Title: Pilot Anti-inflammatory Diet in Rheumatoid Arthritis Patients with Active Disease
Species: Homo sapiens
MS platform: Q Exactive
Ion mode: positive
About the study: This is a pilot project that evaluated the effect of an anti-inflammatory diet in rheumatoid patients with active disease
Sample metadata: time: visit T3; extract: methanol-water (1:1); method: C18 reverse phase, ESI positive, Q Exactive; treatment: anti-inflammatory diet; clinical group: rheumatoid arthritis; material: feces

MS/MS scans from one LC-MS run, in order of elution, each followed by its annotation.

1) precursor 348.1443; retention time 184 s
221.0962	0.050 "C16H13O+"
225.0911	0.022
249.0914	0.100 "C17H13O2+ (loss of CH9NO4)"
267.1016	0.290 "C17H15O3+ (loss of CH7NO3)"
277.0858	0.040
285.1127	0.021
295.0967	1.000 "C18H15O4+ (loss of 2 H2O + NH3)"
313.1065	0.073
Identity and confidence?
Ion formula C18H22NO6+; adduct and structure open.

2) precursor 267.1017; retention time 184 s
70.0661	0.051
76.9579	0.060
78.1079	0.051
91.0548	0.057 "C7H7+"
107.0494	0.297 "C7H7O+"
117.9075	0.054
125.0838	0.065
131.0498	0.060 "C9H7O+"
133.0644	0.058 "C9H9O+"
139.0089	0.058
154.0186	0.064
173.0594	0.079 "C11H9O2+ (loss of C6H6O)"
193.1018	0.089 "C15H13+ (loss of C2H2O3)"
197.0955	0.074
207.0813	0.198 "C15H11O+ (loss of C2H4O2)"
221.0962	0.458 "C16H13O+ (loss of CH2O2)"
225.0910	0.265 "C15H13O2+ (loss of C2H2O)"
237.0912	0.061 "C16H13O2+ (loss of CH2O)"
249.0911	0.540 "C17H13O2+ (loss of H2O)"
249.1136	0.086
252.2525	0.059
267.1010	1.000 "precursor"
What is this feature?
Ion formula C17H15O3+; adduct and structure open.

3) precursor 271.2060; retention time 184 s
55.0549	0.046 "C4H7+"
81.0707	0.127 "C6H9+"
93.0704	0.085 "C7H9+"
95.0860	0.100 "C7H11+"
108.0447	0.073
109.1014	0.067 "C8H13+"
113.9443	0.046
117.0705	0.063 "C9H9+"
119.0861	0.069 "C9H11+"
131.0863	0.111 "C10H11+"
133.1006	0.093 "C10H13+"
135.1173	0.079 "C10H15+"
145.1004	0.090
156.0113	0.111
157.1021	0.105 "C12H13+"
159.1165	0.106 "C12H15+"
161.1320	0.087 "C12H17+"
189.1274	0.117 "C13H17O+ (loss of C6H10)"
197.1324	0.144 "C15H17+ (loss of C4H10O)"
211.1479	0.064 "C16H19+ (loss of C3H8O)"
213.1652	0.097 "C16H21+ (loss of C3H6O)"
215.1431	0.142 "C15H19O+ (loss of C4H8)"
225.1638	0.090 "C17H21+ (loss of C2H6O)"
243.2117	0.063 "C18H27+ (loss of CO)"
253.1950	0.322 "C19H25+ (loss of H2O)"
271.2058	1.000 "precursor"
What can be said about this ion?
Ion formula C19H27O+; adduct and structure open.

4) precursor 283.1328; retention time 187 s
107.0497	0.115 "C7H7O+"
123.0443	1.000 "C7H7O2+"
133.0650	0.063 "C9H9O+"
137.0600	0.042 "C8H9O2+"
145.0646	0.041 "C10H9O+"
147.0805	0.030
149.0598	0.038
159.0808	0.038
163.0751	0.021
173.0962	0.095 "C12H13O+"
175.0759	0.030
283.1327	0.325 "precursor"
Identity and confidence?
Ion formula C18H19O3+; adduct and structure open.

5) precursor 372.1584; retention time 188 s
148.0506	0.281 "C7H6N3O+ (piece *Cn1nc2ccccn2c1=O)"
148.0869	0.063 "C8H10N3+"
176.0820	1.000 "C9H10N3O+ (piece *CCCn1nc2ccccn2c1=O)"
372.1588	0.744 "precursor"
What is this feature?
C19H22ClN5O, seen as [M+H]+; assigned to Trazodone, O=c1n(CCCN2CCN(c3cccc(Cl)c3)CC2)nc2ccccn12. Likely class: Diazinanes.
Candidates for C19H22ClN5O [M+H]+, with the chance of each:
Trazodone, O=c1n(CCCN2CCN(c3cccc(Cl)c3)CC2)nc2ccccn12, p=100%
something else, p=0%

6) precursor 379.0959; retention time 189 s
55.0186	0.030
70.0659	0.296 "C4H8N+"
86.0251	0.032
129.0556	0.043 "C6H9O3+"
177.0252	0.043
179.8419	0.033
190.0326	0.047 "C10H8NOS+"
215.2406	0.035
236.0378	1.000 "C11H10NO3S+"
254.1030	0.083 "C12H16NO5+"
282.0434	0.046 "C12H12NO5S+ (loss of C5H7NO)"
333.0914	0.257 "C16H17N2O4S+ (loss of CH2O2)"
379.0964	0.255 "precursor"
Identity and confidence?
C17H19N2O6S+; most likely C17H18N2O6S as [M+H]+. No structure assigned. Likely class: Carboxylic acids and derivatives.

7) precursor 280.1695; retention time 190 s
70.0659	0.170 "C4H8N+"
91.0549	0.031 "C7H7+ benzyl/tropylium"
115.0543	0.048 "C9H7+"
117.0704	0.028 "C9H9+"
153.0698	0.079 "C12H9+"
191.0858	0.241 "C15H11+ (loss of C4H11NO)"
193.1007	0.058
203.0858	0.030 "C16H11+ (loss of C3H11NO)"
205.1017	0.093 "C16H13+ (loss of C3H9NO)"
215.0859	0.085
216.0936	0.414 "C17H12+•"
219.1173	0.021 "C17H15+ (loss of C2H7NO)"
229.1012	0.056
231.1171	0.692 "C18H15+ (loss of CH7NO)"
249.1276	0.037
262.1592	1.000 "C19H20N+ (loss of H2O)"
280.1696	0.198 "precursor"
What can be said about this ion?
Putatively E-10-Hydroxynortriptyline (C19H21NO, [M+H]+): CNCCC=C1c2ccccc2CC(O)c2ccccc21

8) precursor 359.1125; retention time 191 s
72.0815	0.061
81.0342	0.336 "C5H5O+"
86.0972	0.095
123.0444	0.241 "C7H7O2+"
129.0705	0.077 "C10H9+"
135.0441	0.354 "C8H7O2+"
137.0236	0.083 "C7H5O3+"
147.0804	0.051 "C10H11O+"
149.0236	1.000 "C8H5O3+"
151.0394	0.084 "C8H7O3+"
157.0650	0.117 "C11H9O+"
173.0601	0.073 "C11H9O2+"
175.0758	0.233 "C11H11O2+"
189.0545	0.155 "C11H9O3+"
201.0547	0.141 "C12H9O3+"
203.0708	0.190 "C12H11O3+"
205.0859	0.073 "C12H13O3+"
219.0647	0.037
269.0445	0.078 "C15H9O5+ (loss of C4H10O2)"
270.0517	0.225
293.0817	0.070 "C18H13O4+ (loss of CH6O3)"
305.0803	0.133
311.0915	0.131 "C18H15O5+ (loss of CH4O2)"
323.0919	0.086 "C19H15O5+ (loss of 2 H2O)"
331.1637	0.045
341.1025	0.255 "C19H17O6+ (loss of H2O)"
342.1701	0.071
359.1130	0.041 "precursor"
Best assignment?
Ion formula C19H19O7+; adduct and structure open.

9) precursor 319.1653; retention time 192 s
55.0551	0.044 "C4H7+"
83.0862	0.089 "C6H11+"
106.0657	0.024
124.0762	0.060 "C7H10NO+"
126.0917	0.123 "C7H12NO+"
132.0810	0.024
135.0681	0.029
136.0763	0.027
138.0914	0.022
148.0758	0.861 "C9H10NO+"
150.0916	0.023
166.0865	1.000 "C9H12NO2+"
176.0709	0.035
194.0814	0.494 "C10H12NO3+"
231.1498	0.062 "C14H19N2O+ (loss of C3H4O3)"
259.1449	0.037
273.1601	0.285 "C16H21N2O2+ (loss of CH2O2)"
291.1703	0.049 "C16H23N2O3+ (loss of CO)"
301.1551	0.150 "C17H21N2O3+ (loss of H2O)"
319.1659	0.068 "precursor"
Identity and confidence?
C17H23N2O4+; most likely C17H22N2O4 as [M+H]+. No structure assigned.

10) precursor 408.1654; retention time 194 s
170.0605	0.027
271.0964	0.056 "C16H15O4+"
281.0815	0.089 "C17H13O4+"
313.1072	0.510 "C18H17O5+ (loss of C2H9NO3)"
355.1180	1.000 "C20H19O6+ (loss of 2 H2O + NH3)"
373.1289	0.161 "C20H21O7+ (loss of H2O + NH3)"
What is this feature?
C20H26NO8+; most likely C20H22O8 as [M+NH4]+. No structure assigned.
Candidates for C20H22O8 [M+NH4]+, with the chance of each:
COc1cc(CCC(=O)O)cc(-c2cc(CCC(=O)O)cc(OC)c2O)c1O, p=19%
something else, p=81%

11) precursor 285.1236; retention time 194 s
175.0757	0.070 "C11H11O2+"
212.1077	0.057 "C14H14NO+ (loss of C2H3NO2)"
215.0821	0.100 "C12H11N2O2+ (loss of C4H6O)"
225.1017	0.080
229.1345	0.083 "C14H17N2O+ (loss of C2O2)"
239.1188	0.057 "C15H15N2O+ (loss of CH2O2)"
243.1136	0.365 "C14H15N2O2+ (loss of C2H2O)"
257.1292	0.273 "C15H17N2O2+ (loss of CO)"
285.1241	1.000 "precursor"
Annotation?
Ion formula C16H17N2O3+; adduct and structure open.

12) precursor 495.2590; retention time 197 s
71.0498	0.254 "C4H7O+"
95.0861	0.138 "C7H11+"
99.0446	0.781 "C5H7O2+"
107.0858	0.149 "C8H11+"
119.0860	0.240 "C9H11+"
133.1014	0.339 "C10H13+"
135.1170	0.447 "C10H15+"
157.1010	0.203 "C12H13+"
159.1170	0.742 "C12H15+"
171.1165	0.282 "C13H15+"
173.1323	0.233 "C13H17+"
175.1485	0.960 "C13H19+"
183.1170	0.221 "C14H15+"
185.1327	0.329 "C14H17+"
187.1124	0.204 "C13H15O+"
187.1486	0.141 "C14H19+"
201.1276	1.000 "C14H17O+"
223.1488	0.149 "C17H19+"
229.1230	0.220 "C15H17O2+"
247.1328	0.823 "C15H19O3+"
265.1427	0.477
283.1695	0.139 "C19H23O2+"
311.1996	0.169
353.2117	0.165 "C23H29O3+"
363.1965	0.148 "C24H27O3+"
371.2233	0.249 "C23H31O4+"
381.2078	0.182 "C24H29O4+"
477.2477	0.224
What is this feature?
Ion formula C26H39O9+; adduct and structure open.
Candidates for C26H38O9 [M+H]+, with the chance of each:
fumigatonoid A, COC(=O)C1C(=O)C(C)(O)C23OOCC45CCC(=O)OC(C)(C)C4CCC(C)C5(CC2(C)C1C)O3, p=10%
C=CC1(C)CC(=O)C2(O)C(C)(O1)C(OC(C)=O)C(OC(C)=O)C1C(C)(C)CCC(OC(C)=O)C12C, p=8%
something else, p=82%

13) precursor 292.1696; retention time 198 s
58.0660	0.178 "C3H8N+"
79.0547	0.012
84.0814	0.479 "C5H10N+"
91.0548	0.209 "C7H7+"
119.0499	0.018
166.0865	0.038
167.0895	0.047
178.0786	0.051 "C14H10+•"
188.9675	0.014
191.0859	0.054 "C15H11+"
203.0852	0.071 "C16H11+ (loss of C4H11NO)"
204.0943	0.041
204.1390	0.039 "C13H18NO+ (loss of C7H4)"
205.1028	0.020
217.1013	0.019 "C17H13+ (loss of C3H9NO)"
219.0815	0.047 "C16H11O+ (loss of C4H11N)"
219.1171	0.194 "C17H15+ (loss of C3H7NO)"
222.1493	0.021
228.0942	0.028
229.1014	0.396 "C18H13+ (loss of C2H9NO)"
232.0883	0.029
247.1120	0.198 "C18H15O+ (loss of C2H7N)"
274.1596	0.105 "C20H20N+ (loss of H2O)"
274.1880	0.028
292.1701	1.000 "precursor"
What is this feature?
C20H22NO+; most likely C20H21NO as [M+H]+. No structure assigned. Likely class: Dibenzocycloheptenes.
Candidates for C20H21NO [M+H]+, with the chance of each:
CN(C)CCC=C1c2ccccc2C2OC2c2ccccc21, p=24%
CN(C)CCC=C1c2ccccc2CC(=O)c2ccccc21 (in silico), p=14%
something else, p=62%

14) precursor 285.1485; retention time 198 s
107.0496	1.000 "C7H7O+"
121.0655	0.078 "C8H9O+"
133.0649	0.234 "C9H9O+"
142.0250	0.070
147.0806	0.235 "C10H11O+"
157.1019	0.079 "C12H13+"
159.0806	0.310 "C11H11O+"
186.8362	0.074
195.8604	0.058
203.1059	0.070
205.1570	0.061
221.0114	0.086
228.0436	0.075
229.0490	0.102
243.1119	0.093
267.1391	0.154 "C18H19O2+ (loss of H2O)"
274.0229	0.094
Best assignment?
Ion formula C18H21O3+; adduct and structure open.

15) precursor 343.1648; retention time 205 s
83.0860	0.010 "C6H11+"
109.9023	0.008
120.0811	0.010 "C8H10N+"
123.0281	0.007
123.0443	0.009
124.0761	0.017 "C7H10NO+"
125.0842	0.012
126.0918	0.015 "C7H12NO+"
136.0757	0.177 "C8H10NO+"
162.0919	0.013 "C10H12NO+"
164.0707	0.258 "C9H10NO2+"
180.1021	0.062 "C10H14NO2+"
210.1140	0.009
211.1226	0.070 "C14H15N2+"
224.1311	0.014
225.1387	0.093 "C15H17N2+"
265.0856	0.013
265.1344	0.021 "C17H17N2O+ (loss of C2H6O3)"
269.1297	0.014 "C16H17N2O2+ (loss of C3H6O2)"
283.1439	0.054 "C17H19N2O2+ (loss of C2H4O2)"
284.1528	0.026 "C17H20N2O2+•"
299.1754	0.014 "C18H23N2O2+ (loss of CO2)"
325.1549	0.012 "C19H21N2O3+ (loss of H2O)"
343.1655	1.000 "precursor"
What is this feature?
Level 4: C19H23N2O4+.

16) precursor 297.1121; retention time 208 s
55.0551	0.033
83.0862	0.055 "C6H11+"
107.0496	0.021
121.0651	0.069 "C8H9O+"
123.0444	0.836 "C7H7O2+"
126.0917	0.075
133.0651	0.031
145.0647	0.020
147.0810	0.023
149.0599	1.000 "C9H9O2+"
159.0806	0.029
161.0599	0.050 "C10H9O2+"
175.0755	0.037
187.0756	0.076 "C12H11O2+"
261.0912	0.023
279.1019	0.066 "C18H15O3+ (loss of H2O)"
297.1123	0.282 "precursor"
Identity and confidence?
Ion formula C18H17O4+; adduct and structure open.

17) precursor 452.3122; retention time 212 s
71.0861	0.028 "C5H11+"
81.0699	0.028 "C6H9+"
86.0971	0.037 "C5H12N+"
95.0610	0.072 "C5H7N2+"
110.0717	0.455 "C5H8N3+"
130.1394	0.026
156.0770	0.250 "C6H10N3O2+"
171.0651	0.031 "C8H11O4+"
227.9883	0.033
243.2697	0.032 "C16H35O+"
327.1329	0.400
327.1626	0.041
406.3058	0.173
452.3122	1.000 "precursor"
What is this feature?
C24H42N3O5+; most likely C24H41N3O5 as [M+H]+. No structure assigned. Likely class: Carboxylic acids and derivatives.
Candidates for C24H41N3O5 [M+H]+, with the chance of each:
O=C(O)CCCCCCCCCCCCCCCCC(=O)NC(Cc1cnc[nH]1)C(=O)O (in silico), p=13%
O=C(CCCCCCCC1OC1CCCCCCCCO)NC(Cc1cnc[nH]1)C(=O)O (in silico), p=6%
something else, p=81%

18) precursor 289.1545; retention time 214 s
57.0707	0.077 "C4H9+ (piece *CCCC)"
85.0655	0.062 "C5H9O+ (piece *C(=O)CCCC)"
130.0652	0.052 "C9H8N+ indolylmethyl (quinolinium)"
132.0808	0.030 "C9H10N+ (piece *Cc1c[nH]c2ccccc12)"
146.0602	0.150 "C9H8NO+"
159.0918	0.321 "C10H11N2+ tryptophan immonium"
170.0601	0.022 "C11H8NO+"
187.0870	0.030 "C11H11N2O+"
188.0708	1.000 "C11H10NO2+ (piece *C(Cc1c[nH]c2ccccc12)C(=O)O)"
205.0974	0.315 "C11H13N2O2+ (piece *NC(Cc1c[nH]c2ccccc12)C(=O)O)"
243.1496	0.072 "C15H19N2O+ (loss of CH2O2)"
289.1539	0.022 "precursor"
Identity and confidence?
Trp-C5:0, C16H20N2O3, [M+H]+, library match (level 2). SMILES CCCCC(=O)NC(Cc1c[nH]c2ccccc12)C(=O)O

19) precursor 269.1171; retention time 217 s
107.0498	0.077 "C7H7O+"
121.0651	0.085 "C8H9O+"
133.0652	0.046 "C9H9O+"
147.0804	0.037
175.0756	1.000 "C11H11O2+ (loss of C6H6O)"
227.1071	0.033
251.1070	0.393 "C17H15O2+ (loss of H2O)"
269.1174	0.724 "precursor"
What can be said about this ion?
Ion formula C17H17O3+; adduct and structure open.

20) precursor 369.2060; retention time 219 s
67.0550	0.174 "C5H7+"
81.0343	0.281 "C5H5O+"
95.0497	1.000 "C6H7O+"
95.0861	0.125 "C7H11+"
119.0860	0.134 "C9H11+"
121.1016	0.133 "C9H13+"
133.1017	0.161 "C10H13+"
135.1171	0.288 "C10H15+"
145.1016	0.165 "C11H13+"
147.1173	0.120 "C11H15+"
157.1016	0.127 "C12H13+"
159.1172	0.184 "C12H15+"
171.0808	0.123 "C12H11O+"
171.1175	0.143 "C13H15+"
181.1016	0.144 "C14H13+"
195.1177	0.139 "C15H15+"
197.1329	0.129 "C15H17+"
215.0705	0.143 "C13H11O3+"
221.1333	0.127 "C17H17+"
223.1120	0.134 "C16H15O+"
249.1280	0.137 "C18H17O+"
255.1384	0.148 "C17H19O2+"
263.1434	0.152 "C19H19O+"
265.1587	0.119 "C19H21O+"
291.1391	0.123 "C20H19O2+ (loss of C3H10O2)"
305.1899	0.324 "C22H25O+ (loss of CH2O2 + H2O)"
333.1864	0.230 "C23H25O2+ (loss of 2 H2O)"
351.1963	0.555 "C23H27O3+ (loss of H2O)"
What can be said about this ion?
Ion formula C23H29O4+; adduct and structure open.

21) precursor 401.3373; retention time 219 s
56.9166	0.017
67.0550	0.033 "C5H7+"
69.0708	0.040 "C5H9+"
70.0659	0.049 "C4H8N+"
72.0816	0.431 "C4H10N+"
73.0654	0.049 "C4H9O+"
81.0705	0.061 "C6H9+"
83.0861	0.037 "C6H11+"
95.0863	0.081 "C7H11+"
98.0610	0.030 "C5H8NO+"
102.8551	0.023
105.0702	0.042 "C8H9+"
107.0861	0.028 "C8H11+"
109.1017	0.049 "C8H13+"
113.1231	0.020
121.1013	0.028 "C9H13+"
124.0763	0.058 "C7H10NO+"
126.0917	0.058 "C7H12NO+"
129.0918	0.031 "C7H13O2+"
267.2332	0.058 "C17H31O2+"
348.2911	0.105 "C22H38NO2+ (loss of 2 H2O + NH3)"
365.3180	0.132 "C22H41N2O2+ (loss of 2 H2O)"
366.2999	0.204
383.3288	0.226 "C22H43N2O3+ (loss of H2O)"
384.3131	0.082 "C22H42NO4+ (loss of NH3)"
401.3386	1.000 "precursor"
Best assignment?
C22H45N2O4+; most likely C22H44N2O4 as [M+H]+. No structure assigned.

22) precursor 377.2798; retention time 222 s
67.0550	0.106 "C5H7+"
70.0659	0.064 "C4H8N+"
72.0815	0.614 "C4H10N+"
79.0550	0.107 "C6H7+"
81.0707	0.051 "C6H9+"
93.0705	0.127 "C7H9+"
95.0863	0.082 "C7H11+"
107.0860	0.114 "C8H11+"
109.1015	0.086 "C8H13+"
121.1016	0.170 "C9H13+"
147.0805	0.091 "C10H11O+"
151.0759	0.065 "C9H11O2+"
169.1009	0.064 "C13H13+"
173.0960	0.053 "C12H13O+"
183.1169	0.057 "C14H15+"
187.1120	0.070 "C13H15O+"
201.0913	0.085 "C13H13O2+"
203.1068	0.056 "C13H15O2+"
206.1177	0.051 "C12H16NO2+"
215.1066	0.101
225.1642	0.100
243.1750	0.166 "C17H23O+"
253.1589	0.124
271.1697	0.175
288.1962	0.088 "C18H26NO2+ (loss of C4H11NO)"
342.2432	0.413 "C22H32NO2+ (loss of H2O + NH3)"
359.2695	1.000 "C22H35N2O2+ (loss of H2O)"
377.2802	0.331 "precursor"
Identity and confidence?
C22H37N2O3+; most likely C22H36N2O3 as [M+H]+. No structure assigned.
